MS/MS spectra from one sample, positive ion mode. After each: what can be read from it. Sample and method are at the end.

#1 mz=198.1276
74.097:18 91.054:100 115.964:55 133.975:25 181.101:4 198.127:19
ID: The ion is C14H16N+. Likely class: Benzene and substituted derivatives. Elutes at 509 s.
Assigned peaks: 91.054 = C7H7+; 181.101 = C14H13+; 198.127 = C14H16N+ precursor

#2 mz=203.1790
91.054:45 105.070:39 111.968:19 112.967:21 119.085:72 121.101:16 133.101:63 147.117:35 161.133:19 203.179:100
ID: The ion is C15H23+. Elutes at 442 s.
Assigned peaks: 91.054 = C7H7+; 105.070 = C8H9+; 119.085 = C9H11+; 121.101 = C9H13+; 133.101 = C10H13+; 147.117 = C11H15+; 161.133 = C12H17+; 203.179 = C15H23+ precursor

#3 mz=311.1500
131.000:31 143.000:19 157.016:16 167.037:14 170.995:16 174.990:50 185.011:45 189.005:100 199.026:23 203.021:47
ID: Not annotated. Elutes at 461 s.

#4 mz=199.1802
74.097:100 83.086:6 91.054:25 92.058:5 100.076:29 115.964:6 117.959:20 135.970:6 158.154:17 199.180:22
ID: Ion C11H23N2O+, likely [M+H]+ of C11H22N2O; structure open. Elutes at 509 s.
Structure candidates for C11H22N2O [M+H]+, most likely first: 38% 3-cyclohexyl-1,1-diethylurea, CCN(CC)C(=O)NC1CCCCC1; 62% something else
Assigned peaks: 74.097 = C4H12N+; 83.086 = C6H11+; 91.054 = C7H7+; 100.076 = C5H10NO+; 158.154 = C9H20NO+; 199.180 = C11H23N2O+ precursor

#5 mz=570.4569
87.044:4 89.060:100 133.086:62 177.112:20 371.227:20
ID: Ion C29H64NO9+, likely [M+NH4]+ of C29H60O9; structure open. Likely class: Organooxygen compounds. Elutes at 442 s.
Structure candidates for C29H60O9 [M+NH4]+, most likely first: 26% CCCCCCCCCCCC(C)OCCOCCOCCOCCOCCOCCOCCOCCO; 14% CCCCCCCCCCCCCOCCOCCOCCOCCOCCOCCOCCOCCO; 4% CCCCCCCCCCC(CC)OCCOCCOCCOCCOCCOCCOCCOCCO (in silico); 3% CCCCCCC(CCCCCC)OCCOCCOCCOCCOCCOCCOCCOCCO (in silico); 53% something else
Assigned peaks: 87.044 = C4H7O2+; 89.060 = C4H9O2+; 133.086 = C6H13O3+; 177.112 = C8H17O4+; 371.227 = C16H35O9+

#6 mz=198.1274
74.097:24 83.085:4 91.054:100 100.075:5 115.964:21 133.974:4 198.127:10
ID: The ion is C14H16N+. Likely class: Benzene and substituted derivatives. Elutes at 541 s.
Assigned peaks: 83.085 = C6H11+; 91.054 = C7H7+; 198.127 = C14H16N+ precursor

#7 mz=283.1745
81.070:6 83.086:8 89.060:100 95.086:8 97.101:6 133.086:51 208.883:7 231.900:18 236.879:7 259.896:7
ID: The ion is C12H27O7+. Likely class: Organooxygen compounds. Possibly formed in the source. Elutes at 445 s.
Assigned peaks: 81.070 = C6H9+; 83.086 = C6H11+; 89.060 = C4H9O2+; 95.086 = C7H11+; 97.101 = C7H13+; 133.086 = C6H13O3+

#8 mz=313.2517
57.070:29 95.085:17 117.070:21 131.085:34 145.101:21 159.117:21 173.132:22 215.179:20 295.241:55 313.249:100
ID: Unknown. Elutes at 477 s.

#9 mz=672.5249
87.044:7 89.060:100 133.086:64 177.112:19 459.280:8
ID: Ion C34H74NO11+, likely [M+NH4]+ of C34H70O11; structure open. Likely class: Organooxygen compounds. Elutes at 460 s.
Structure candidates for C34H70O11 [M+NH4]+, most likely first: 28% CCCCCCCCCCCCCCOCCOCCOCCOCCOCCOCCOCCOCCOCCOCCO; 5% CCCCCCCCCCCCC(C)OCCOCCOCCOCCOCCOCCOCCOCCOCCOCCO (in silico); 67% something else
Assigned peaks: 87.044 = C4H7O2+; 89.060 = C4H9O2+; 133.086 = C6H13O3+; 177.112 = C8H17O4+; 459.280 = C20H43O11+

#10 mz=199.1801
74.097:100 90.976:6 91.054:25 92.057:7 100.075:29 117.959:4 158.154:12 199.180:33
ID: Ion C11H23N2O+, likely [M+H]+ of C11H22N2O; structure open. Elutes at 539 s.
Structure candidates for C11H22N2O [M+H]+, most likely first: 38% 3-cyclohexyl-1,1-diethylurea, CCN(CC)C(=O)NC1CCCCC1; 62% something else
Assigned peaks: 74.097 = C4H12N+; 91.054 = C7H7+; 100.075 = C5H10NO+; 158.154 = C9H20NO+; 199.180 = C11H23N2O+ precursor

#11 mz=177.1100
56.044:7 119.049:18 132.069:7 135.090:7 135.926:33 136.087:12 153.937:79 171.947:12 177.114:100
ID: No annotation. Elutes at 505 s.

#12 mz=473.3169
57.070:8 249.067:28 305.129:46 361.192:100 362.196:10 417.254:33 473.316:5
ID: Ion C29H46O3P+, likely [M+H]+ of C29H45O3P; structure open. Likely class: Benzene and substituted derivatives. Elutes at 544 s.
Structure candidates for C29H45O3P [M+H]+, most likely first: 25% CC(C)(C)c1ccc(OP(C)(=O)Oc2ccc(C(C)(C)C)cc2C(C)(C)C)c(C(C)(C)C)c1; 14% bis(2,4-ditert-butylphenyl) methyl phosphite, COP(Oc1ccc(C(C)(C)C)cc1C(C)(C)C)Oc1ccc(C(C)(C)C)cc1C(C)(C)C; 11% Cc1cc(C(C)(C)C)c(OP(O)Oc2ccc(C(C)(C)C)cc2C(C)(C)C)c(C(C)(C)C)c1; 50% something else
Assigned peaks: 57.070 = C4H9+; 249.067 = C13H14O3P+; 305.129 = C17H22O3P+; 361.192 = C21H30O3P+; 417.254 = C25H38O3P+; 473.316 = C29H46O3P+ precursor

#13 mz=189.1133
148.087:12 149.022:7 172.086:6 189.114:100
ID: The ion is C10H13N4+. Elutes at 483 s.
Assigned peaks: 148.087 = C8H10N3+; 172.086 = C10H10N3+; 189.114 = C10H13N4+ precursor

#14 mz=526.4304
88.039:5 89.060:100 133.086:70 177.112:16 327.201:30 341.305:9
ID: Ion C27H60NO8+, likely [M+NH4]+ of C27H56O8; structure open. Likely class: Organooxygen compounds. Elutes at 443 s.
Structure candidates for C27H56O8 [M+NH4]+, most likely first: 19% CCCCCCCCCCCCCOCCOCCOCCOCCOCCOCCOCCO; 10% CCCCCCCCCCCC(C)OCCOCCOCCOCCOCCOCCOCCO (in silico); 71% something else
Assigned peaks: 327.201 = C14H31O8+

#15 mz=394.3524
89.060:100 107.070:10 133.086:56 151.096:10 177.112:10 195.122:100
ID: Ion C21H48NO5+, likely [M+NH4]+ of C21H44O5; structure open. Likely class: Organooxygen compounds. Elutes at 447 s.
Structure candidates for C21H44O5 [M+NH4]+, most likely first: 13% 2-[2-[2-(2-tridecoxyethoxy)ethoxy]ethoxy]ethanol, CCCCCCCCCCCCCOCCOCCOCCOCCO; 6% 2-[2-[2-(2-tridecan-7-yloxyethoxy)ethoxy]ethoxy]ethanol, CCCCCCC(CCCCCC)OCCOCCOCCOCCO; 4% CCCCCCCCCCCC(C)OCCOCCOCCOCCO (in silico); 77% something else
Assigned peaks: 107.070 = C4H11O3+; 151.096 = C6H15O4+; 195.122 = C8H19O5+

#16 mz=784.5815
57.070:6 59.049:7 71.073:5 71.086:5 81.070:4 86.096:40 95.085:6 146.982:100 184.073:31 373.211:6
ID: Ion C42H84NNaO8P+, likely [M+Na]+ of C42H84NO8P; structure open. Likely class: Glycerophospholipids. Elutes at 464 s.
Assigned peaks: 57.070 = C4H9+; 59.049 = C3H7O+; 71.086 = C5H11+; 81.070 = C6H9+; 86.096 = C5H12N+; 95.085 = C7H11+; 146.982 = C2H5NaO4P+; 373.211 = C17H35NaO5P+

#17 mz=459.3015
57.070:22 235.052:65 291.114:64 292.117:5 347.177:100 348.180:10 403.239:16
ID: Ion C28H44O3P+, likely [M+H]+ of C28H43O3P; structure open. Likely class: Benzene and substituted derivatives. Elutes at 548 s.
Structure candidates for C28H43O3P [M+H]+, most likely first: 49% bis(2,4-ditert-butylphenyl) hydrogen phosphite, CC(C)(C)c1ccc(OP(O)Oc2ccc(C(C)(C)C)cc2C(C)(C)C)c(C(C)(C)C)c1; 3% bis(3,5-ditert-butylphenyl) hydrogen phosphite, CC(C)(C)c1cc(OP(O)Oc2cc(C(C)(C)C)cc(C(C)(C)C)c2)cc(C(C)(C)C)c1; 3% bis(3,4-ditert-butylphenyl) hydrogen phosphite, CC(C)(C)c1ccc(OP(O)Oc2ccc(C(C)(C)C)c(C(C)(C)C)c2)cc1C(C)(C)C; 45% something else
Assigned peaks: 57.070 = C4H9+; 235.052 = C12H12O3P+; 291.114 = C16H20O3P+; 347.177 = C20H28O3P+; 403.239 = C24H36O3P+

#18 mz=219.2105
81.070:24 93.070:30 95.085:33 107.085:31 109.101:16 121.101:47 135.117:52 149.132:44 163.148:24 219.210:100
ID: The ion is C16H27+. Elutes at 462 s.
Assigned peaks: 81.070 = C6H9+; 93.070 = C7H9+; 95.085 = C7H11+; 107.085 = C8H11+; 109.101 = C8H13+; 121.101 = C9H13+; 135.117 = C10H15+; 149.132 = C11H17+; 163.148 = C12H19+; 219.210 = C16H27+ precursor

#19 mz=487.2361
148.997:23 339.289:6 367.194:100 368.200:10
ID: Unknown. Elutes at 440 s.

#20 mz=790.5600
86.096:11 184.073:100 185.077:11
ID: Ion C42H81NO10P+, likely [M+H]+ of C42H80NO10P; structure open. Likely class: Glycerophospholipids. Elutes at 493 s.
Assigned peaks: 86.096 = C5H12N+; 184.073 = C5H15NO4P+

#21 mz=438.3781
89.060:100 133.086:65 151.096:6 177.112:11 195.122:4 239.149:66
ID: Ion C23H52NO6+, likely [M+NH4]+ of C23H48O6; structure open. Elutes at 444 s.
Structure candidates for C23H48O6 [M+NH4]+, most likely first: 14% 2-[2-[2-[2-(2-tridecoxyethoxy)ethoxy]ethoxy]ethoxy]ethanol, CCCCCCCCCCCCCOCCOCCOCCOCCOCCO; 9% CCCCCCCCCCCC(C)OCCOCCOCCOCCOCCO (in silico); 3% CCCCCCCC(CCCCC)OCCOCCOCCOCCOCCO; 74% something else
Assigned peaks: 151.096 = C6H15O4+; 195.122 = C8H19O5+; 239.149 = C10H23O6+

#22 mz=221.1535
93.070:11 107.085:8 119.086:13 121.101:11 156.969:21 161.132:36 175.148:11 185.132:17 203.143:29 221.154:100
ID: The ion is C14H21O2+. Elutes at 469 s.
Assigned peaks: 93.070 = C7H9+; 107.085 = C8H11+; 119.086 = C9H11+; 121.101 = C9H13+; 161.132 = C12H17+; 175.148 = C13H19+; 185.132 = C14H17+; 203.143 = C14H19O+; 221.154 = C14H21O2+ precursor

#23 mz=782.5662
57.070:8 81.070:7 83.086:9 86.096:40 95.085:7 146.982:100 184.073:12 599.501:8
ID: Lipid PC 34:1 (C42H82NO8P, [M+Na]+); chains and positions are not fixed. Elutes at 542 s.
Assigned peaks: 57.070 = C4H9+; 81.070 = C6H9+; 83.086 = C6H11+; 86.096 = C5H12N+; 95.085 = C7H11+; 146.982 = C2H5NaO4P+

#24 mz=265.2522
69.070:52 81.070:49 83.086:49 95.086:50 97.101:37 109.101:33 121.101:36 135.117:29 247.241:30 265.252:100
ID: The ion is C18H33O+. Likely class: Fatty Acyls. Elutes at 500 s.
Assigned peaks: 69.070 = C5H9+; 81.070 = C6H9+; 83.086 = C6H11+; 95.086 = C7H11+; 97.101 = C7H13+; 109.101 = C8H13+; 121.101 = C9H13+; 135.117 = C10H15+; 247.241 = C18H31+; 265.252 = C18H33O+ precursor

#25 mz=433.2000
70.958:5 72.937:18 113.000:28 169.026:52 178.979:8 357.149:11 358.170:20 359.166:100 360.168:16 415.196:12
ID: Not annotated. Elutes at 444 s.

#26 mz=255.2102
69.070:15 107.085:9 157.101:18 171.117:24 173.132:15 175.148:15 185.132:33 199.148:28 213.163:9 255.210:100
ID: The ion is C19H27+. Elutes at 466 s.
Assigned peaks: 69.070 = C5H9+; 107.085 = C8H11+; 157.101 = C12H13+; 171.117 = C13H15+; 173.132 = C13H17+; 175.148 = C13H19+; 185.132 = C14H17+; 199.148 = C15H19+; 213.163 = C16H21+; 255.210 = C19H27+ precursor

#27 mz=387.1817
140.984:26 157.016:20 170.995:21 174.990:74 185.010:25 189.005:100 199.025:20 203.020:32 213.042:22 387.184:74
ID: Unassigned. Elutes at 476 s.

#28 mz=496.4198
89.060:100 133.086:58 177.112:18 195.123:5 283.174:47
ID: Ion C26H58NO7+, likely [M+NH4]+ of C26H54O7; structure open. Elutes at 466 s.
Structure candidates for C26H54O7 [M+NH4]+, most likely first: 30% 3,6,9,12,15,18-Hexaoxadotriacontan-1-ol, CCCCCCCCCCCCCCOCCOCCOCCOCCOCCOCCO; 7% CCCCCCCCCCCCC(C)OCCOCCOCCOCCOCCOCCO (in silico); 63% something else
Assigned peaks: 195.123 = C8H19O5+; 283.174 = C12H27O7+

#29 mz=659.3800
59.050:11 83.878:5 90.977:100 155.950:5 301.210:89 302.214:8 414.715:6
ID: No annotation. Elutes at 495 s.

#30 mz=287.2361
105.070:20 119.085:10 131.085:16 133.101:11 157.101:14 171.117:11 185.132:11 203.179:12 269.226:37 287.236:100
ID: The ion is C20H31O+. Elutes at 439 s.
Assigned peaks: 105.070 = C8H9+; 119.085 = C9H11+; 131.085 = C10H11+; 133.101 = C10H13+; 157.101 = C12H13+; 171.117 = C13H15+; 185.132 = C14H17+; 203.179 = C15H23+; 269.226 = C20H29+; 287.236 = C20H31O+ precursor

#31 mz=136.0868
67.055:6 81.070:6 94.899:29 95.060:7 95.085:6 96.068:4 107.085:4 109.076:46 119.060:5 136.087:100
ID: The ion is C7H10N3+. Elutes at 485 s.
Assigned peaks: 67.055 = C5H7+; 81.070 = C6H9+; 95.060 = C5H7N2+; 109.076 = C6H9N2+; 119.060 = C7H7N2+; 136.087 = C7H10N3+ precursor

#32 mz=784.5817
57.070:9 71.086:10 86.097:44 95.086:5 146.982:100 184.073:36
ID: Level 3: C42H84NO8P | [M+Na]+ | PC 34:0 or isomer. Elutes at 494 s.
Assigned peaks: 71.086 = C5H11+; 86.097 = C5H12N+; 95.086 = C7H11+; 146.982 = C2H5NaO4P+

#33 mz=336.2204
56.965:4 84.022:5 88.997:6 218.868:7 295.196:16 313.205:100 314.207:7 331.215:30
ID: No confident match or formula. Elutes at 495 s.

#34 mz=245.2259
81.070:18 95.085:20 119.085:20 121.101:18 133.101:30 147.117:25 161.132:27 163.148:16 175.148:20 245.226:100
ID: The ion is C18H29+. Elutes at 473 s.
Assigned peaks: 81.070 = C6H9+; 95.085 = C7H11+; 119.085 = C9H11+; 121.101 = C9H13+; 133.101 = C10H13+; 147.117 = C11H15+; 161.132 = C12H17+; 163.148 = C12H19+; 175.148 = C13H19+; 245.226 = C18H29+ precursor

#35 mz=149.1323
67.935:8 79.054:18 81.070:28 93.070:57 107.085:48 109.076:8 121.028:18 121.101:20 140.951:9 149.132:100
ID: The ion is C11H17+. Elutes at 502 s.
Assigned peaks: 79.054 = C6H7+; 81.070 = C6H9+; 93.070 = C7H9+; 107.085 = C8H11+; 121.101 = C9H13+; 149.132 = C11H17+ precursor

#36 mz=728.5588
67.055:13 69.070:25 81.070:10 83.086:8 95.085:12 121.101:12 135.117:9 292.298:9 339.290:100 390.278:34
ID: The ion is C41H79NO7P+. Likely class: Glycerophospholipids. Elutes at 511 s.
Assigned peaks: 67.055 = C5H7+; 69.070 = C5H9+; 81.070 = C6H9+; 83.086 = C6H11+; 95.085 = C7H11+; 121.101 = C9H13+; 135.117 = C10H15+; 339.290 = C21H39O3+

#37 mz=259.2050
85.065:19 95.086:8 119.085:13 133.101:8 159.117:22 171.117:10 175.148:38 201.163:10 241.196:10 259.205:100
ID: The ion is C18H27O+. Elutes at 454 s.
Assigned peaks: 85.065 = C5H9O+; 95.086 = C7H11+; 119.085 = C9H11+; 133.101 = C10H13+; 159.117 = C12H15+; 171.117 = C13H15+; 175.148 = C13H19+; 201.163 = C15H21+; 259.205 = C18H27O+ precursor

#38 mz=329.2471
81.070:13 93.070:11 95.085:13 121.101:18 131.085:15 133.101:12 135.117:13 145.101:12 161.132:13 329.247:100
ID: The ion is C22H33O2+. Likely class: Fatty Acyls. Elutes at 462 s.
Assigned peaks: 81.070 = C6H9+; 93.070 = C7H9+; 95.085 = C7H11+; 121.101 = C9H13+; 131.085 = C10H11+; 133.101 = C10H13+; 135.117 = C10H15+; 145.101 = C11H13+; 161.132 = C12H17+; 329.247 = C22H33O2+ precursor

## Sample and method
Organism: Mus musculus
Mass spectrometer: Q Exactive
Preparation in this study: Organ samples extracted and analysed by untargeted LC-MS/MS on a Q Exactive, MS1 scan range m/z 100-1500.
Run details: material: lung; sex: female
Study: ABX 3D Mouse Plates 22-28
